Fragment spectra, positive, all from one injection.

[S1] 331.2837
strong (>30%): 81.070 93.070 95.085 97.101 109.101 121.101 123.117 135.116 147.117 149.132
Assigned ions: 149.132 C11H17+, 135.116 C10H15+, 109.101 C8H13+, 95.085 C7H11+. Likely formula C19H38O4 ([M+H]+, ion C19H39O4+). Class: Fatty Acyls. Estimated probability 0.94. Retention 6.3 min.
Structure candidates for C19H38O4 [M+H]+, most likely first: methyl 10,18-dihydroxyoctadecanoate, COC(=O)CCCCCCCCC(O)CCCCCCCCO, p=12%; methyl 9,18-dihydroxyoctadecanoate, COC(=O)CCCCCCCC(O)CCCCCCCCCO, p=12%; COC(=O)CCCCCCCCCCC(O)CCCCCCO (in silico), p=7%; none of these, p=69%

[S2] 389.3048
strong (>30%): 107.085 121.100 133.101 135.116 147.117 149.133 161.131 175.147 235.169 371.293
Assigned ions: 371.293 C25H39O2+, 175.147 C13H19+, 161.131 C12H17+, 135.116 C10H15+. The ion is C25H41O3+. Class: Steroids and steroid derivatives. Estimated probability 1.00. Retention 6.4 min.

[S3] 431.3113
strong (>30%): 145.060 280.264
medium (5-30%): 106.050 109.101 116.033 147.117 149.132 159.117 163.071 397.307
Main product ions: 280.264 C18H34NO+, 145.060 C5H9N2O3+. Likely formula C22H42N2O6 ([M+H]+, ion C22H43N2O6+). Class: Carboxylic acids and derivatives. Estimated probability 0.95. Retention 6.6 min.
Structure candidates for C22H42N2O6 [M+H]+, most likely first: N-3-hydroxy-13-methyl-hexadecanoyl glycyl-serine, CC(C)CCCCCCCCCCCC(O)CC(=O)NCC(=O)NC(CO)C(=O)O, p=30%; CCCC(C)CCCCCCCCCC(O)CC(=O)NCC(=O)NC(CO)C(=O)O, p=4%; CCCCCCCCCCCCCCC(O)CC(=O)NCC(=O)NC(CO)C(=O)O (in silico), p=3%; none of these, p=63%

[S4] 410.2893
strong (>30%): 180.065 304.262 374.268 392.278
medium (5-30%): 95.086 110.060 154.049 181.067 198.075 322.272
Assigned ions: 374.268 C23H36NO3+, 304.262 C20H34NO+, 180.065 C9H10NO3+. The ion is C23H40NO5+. Estimated probability 0.96. Retention 6.6 min.

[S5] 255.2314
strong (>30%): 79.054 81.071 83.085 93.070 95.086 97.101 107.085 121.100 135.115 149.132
The ion is C16H31O2+. Class: Fatty Acyls. Estimated probability 1.00. Retention 6.6 min.

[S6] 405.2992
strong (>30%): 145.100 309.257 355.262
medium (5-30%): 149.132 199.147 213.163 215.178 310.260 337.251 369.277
Fragments: 355.262 C24H35O2+, 337.251 C24H33O+, 309.257 C23H33+, 145.100 C11H13+. C25H40O4, seen as [M+H]+. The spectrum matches methyl (3alpha)-3-hydroxy-12-oxocholan-24-oate, COC(=O)CCC(C)C1CCC2C3CCC4CC(O)CCC4(C)C3CC(=O)C12C (MSI level 2). (Lipids and lipid-like molecules / Steroids and steroid derivatives). Retention 6.6 min.

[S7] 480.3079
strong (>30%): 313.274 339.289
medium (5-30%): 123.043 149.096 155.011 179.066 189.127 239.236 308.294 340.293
Peaks explained: 339.289 C21H39O3+, 313.274 C19H37O3+, 308.294 C20H38NO+, 189.127 C13H17O+, 155.011 C3H8O5P+, 149.096 C10H13O+. Level 3: LPE 18:1 | C23H46NO7P | [M+H]+. Retention 6.7 min.

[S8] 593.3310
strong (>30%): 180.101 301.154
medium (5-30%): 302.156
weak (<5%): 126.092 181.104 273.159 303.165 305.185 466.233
The ion is C33H45N4O6+. Class: Tetrapyrroles and derivatives. Estimated probability 1.00. Retention 6.8 min.

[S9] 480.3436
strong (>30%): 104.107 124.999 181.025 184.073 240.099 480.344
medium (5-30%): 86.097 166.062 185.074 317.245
Likely formula C24H50NO6P ([M+H]+, ion C24H51NO6P+). Class: Glycerophospholipids. Estimated probability 0.97. Retention 6.8 min.

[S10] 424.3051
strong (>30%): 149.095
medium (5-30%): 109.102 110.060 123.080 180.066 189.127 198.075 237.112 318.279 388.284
Fragments: 180.066 C9H10NO3+, 149.095 C10H13O+. Likely formula C24H41NO5 ([M+H]+, ion C24H42NO5+). Estimated probability 0.82. Retention 6.9 min.

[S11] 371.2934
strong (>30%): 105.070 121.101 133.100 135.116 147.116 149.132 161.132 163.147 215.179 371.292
Fragments: 161.132 C12H17+, 133.100 C10H13+. The ion is C25H39O2+. Class: Steroids and steroid derivatives. Estimated probability 1.00. Retention 6.9 min.

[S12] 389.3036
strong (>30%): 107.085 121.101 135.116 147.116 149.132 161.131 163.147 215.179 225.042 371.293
Main product ions: 371.293 C25H39O2+, 215.179 C16H23+, 149.132 C11H17+, 147.116 C11H15+, 135.116 C10H15+, 107.085 C8H11+. The ion is C25H41O3+. Class: Steroids and steroid derivatives. Estimated probability 1.00. Retention 7.0 min.
Structure candidates for C25H42O4 [M+H-H2O]+, most likely first: Methyl Deoxycholate, COC(=O)CCC(C)C1CCC2C3CCC4CC(O)CCC4(C)C3CC(O)C12C, p=23%; COC1CCC2(C)C(CCC3C2CC(O)C2(C)C(C(C)CCC(=O)O)CCC32)C1, p=3%; none of these, p=74%

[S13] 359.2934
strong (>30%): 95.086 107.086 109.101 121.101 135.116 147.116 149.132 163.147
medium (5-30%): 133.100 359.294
Fragment formulas: 149.132 C11H17+, 135.116 C10H15+, 121.101 C9H13+, 95.086 C7H11+. The ion is C24H39O2+. Class: Steroids and steroid derivatives. Estimated probability 1.00. Retention 7.0 min.

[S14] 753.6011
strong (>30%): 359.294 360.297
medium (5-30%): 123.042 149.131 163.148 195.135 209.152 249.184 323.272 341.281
The ion is C48H81O6+. Class: Steroids and steroid derivatives. Estimated probability 1.00. Retention 7.0 min.

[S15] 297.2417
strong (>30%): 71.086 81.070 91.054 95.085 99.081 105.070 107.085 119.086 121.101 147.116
Assigned ions: 147.116 C11H15+, 107.085 C8H11+, 105.070 C8H9+, 95.085 C7H11+, 91.054 C7H7+, 81.070 C6H9+. Likely formula C18H32O3 ([M+H]+, ion C18H33O3+). Estimated probability 0.79. Retention 7.0 min.

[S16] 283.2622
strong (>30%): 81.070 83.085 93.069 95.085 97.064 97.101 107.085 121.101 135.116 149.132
Peaks explained: 135.116 C10H15+, 107.085 C8H11+. The ion is C18H35O2+. Class: Fatty Acyls. Estimated probability 1.00. Retention 7.1 min.

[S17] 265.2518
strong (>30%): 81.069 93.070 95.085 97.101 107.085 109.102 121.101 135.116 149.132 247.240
Peaks explained: 135.116 C10H15+, 121.101 C9H13+, 107.085 C8H11+, 95.085 C7H11+, 93.070 C7H9+, 81.069 C6H9+. The ion is C18H33O+. Estimated probability 1.00. Retention 7.2 min.

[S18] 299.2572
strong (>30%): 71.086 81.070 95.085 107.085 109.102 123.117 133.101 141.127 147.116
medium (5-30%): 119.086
Assigned ions: 141.127 C9H17O+, 95.085 C7H11+, 81.070 C6H9+. Likely formula C18H34O3 ([M+H]+, ion C18H35O3+). Class: Fatty Acyls. Estimated probability 0.98. Retention 7.3 min.
Structure candidates for C18H34O3 [M+H]+, most likely first: 10-Oxooctadecanoic acid, CCCCCCCCC(=O)CCCCCCCCC(=O)O, p=51%; none of these, p=49%

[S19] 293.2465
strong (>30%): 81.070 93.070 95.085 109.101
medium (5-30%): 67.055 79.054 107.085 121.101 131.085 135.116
Fragments: 95.085 C7H11+, 81.070 C6H9+. Likely formula C19H32O2 ([M+H]+, ion C19H33O2+). Class: Fatty Acyls. Estimated probability 0.92. Retention 7.4 min.

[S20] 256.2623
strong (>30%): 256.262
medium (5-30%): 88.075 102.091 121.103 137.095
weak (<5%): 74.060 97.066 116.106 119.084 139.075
Assigned ions: 102.091 C5H12NO+, 88.075 C4H10NO+. Likely formula C16H33NO ([M+H]+, ion C16H34NO+). Class: Fatty Acyls. Estimated probability 0.93. Retention 7.8 min.
Structure candidates for C16H33NO [M+H]+, most likely first: Palmitamide, CCCCCCCCCCCCCCCC(N)=O, p=34%; none of these, p=66%

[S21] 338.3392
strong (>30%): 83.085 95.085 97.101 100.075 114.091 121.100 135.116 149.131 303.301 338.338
Peaks explained: 149.131 C11H17+, 135.116 C10H15+, 121.100 C9H13+, 114.091 C6H12NO+, 97.101 C7H13+, 83.085 C6H11+. [M+H]+ of FA 22:1 amide, C22H43NO; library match, given at the level the spectrum supports. Compound class: fatty acid amide. Retention 9.2 min.

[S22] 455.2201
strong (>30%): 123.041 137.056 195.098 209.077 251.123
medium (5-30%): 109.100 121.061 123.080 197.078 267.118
No annotation. Retention 10.0 min.

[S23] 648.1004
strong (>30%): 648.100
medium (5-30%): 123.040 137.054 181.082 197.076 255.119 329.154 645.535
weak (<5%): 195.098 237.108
Not annotated. Retention 10.4 min.

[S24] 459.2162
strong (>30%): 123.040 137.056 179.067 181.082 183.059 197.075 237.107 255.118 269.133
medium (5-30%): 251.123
Unknown. Retention 10.9 min.

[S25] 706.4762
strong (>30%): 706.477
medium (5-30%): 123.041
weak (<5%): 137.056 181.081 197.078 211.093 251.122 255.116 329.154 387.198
No confident match or formula. Retention 11.0 min.

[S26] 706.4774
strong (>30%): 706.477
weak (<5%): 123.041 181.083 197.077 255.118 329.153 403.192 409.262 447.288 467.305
No annotation. Retention 11.0 min.

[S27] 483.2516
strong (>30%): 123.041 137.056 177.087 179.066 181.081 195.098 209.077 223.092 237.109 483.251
Not annotated. Retention 11.1 min.

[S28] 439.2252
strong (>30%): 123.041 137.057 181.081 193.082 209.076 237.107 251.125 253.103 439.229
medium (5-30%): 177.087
Not annotated. Retention 11.1 min.

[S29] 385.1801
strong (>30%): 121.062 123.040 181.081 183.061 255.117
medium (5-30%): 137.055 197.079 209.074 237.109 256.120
Not annotated. Retention 11.2 min.

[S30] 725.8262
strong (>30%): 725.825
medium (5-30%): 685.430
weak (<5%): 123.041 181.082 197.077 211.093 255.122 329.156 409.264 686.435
Not annotated. Retention 11.2 min.

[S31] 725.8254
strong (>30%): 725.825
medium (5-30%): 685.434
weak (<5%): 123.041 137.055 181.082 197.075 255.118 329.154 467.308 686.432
Not annotated. Retention 11.2 min.

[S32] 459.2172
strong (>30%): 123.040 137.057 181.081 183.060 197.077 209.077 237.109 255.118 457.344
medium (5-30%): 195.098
Not annotated. Retention 11.5 min.

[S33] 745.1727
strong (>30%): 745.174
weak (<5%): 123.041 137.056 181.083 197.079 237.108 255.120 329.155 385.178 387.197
Not annotated. Retention 11.5 min.

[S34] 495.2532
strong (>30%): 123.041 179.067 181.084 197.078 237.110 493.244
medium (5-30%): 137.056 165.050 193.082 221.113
No confident match or formula. Retention 12.0 min.

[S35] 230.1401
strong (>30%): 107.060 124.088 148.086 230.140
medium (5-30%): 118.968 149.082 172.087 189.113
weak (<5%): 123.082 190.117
Assigned ions: 149.082 C7H9N4+, 148.086 C8H10N3+, 124.088 C6H10N3+, 107.060 C6H7N2+. The ion is C12H16N5+. Class: Diazines. Estimated probability 1.00. Retention 12.2 min.

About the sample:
Species: Mus musculus
Acquired on: maXis
Preparation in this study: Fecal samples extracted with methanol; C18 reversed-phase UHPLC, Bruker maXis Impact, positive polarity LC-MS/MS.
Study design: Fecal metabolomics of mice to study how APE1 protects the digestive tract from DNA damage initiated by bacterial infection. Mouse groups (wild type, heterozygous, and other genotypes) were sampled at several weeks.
Extract: methanol
Method: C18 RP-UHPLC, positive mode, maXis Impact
Material: feces
Title: SEED Mouse Fecal
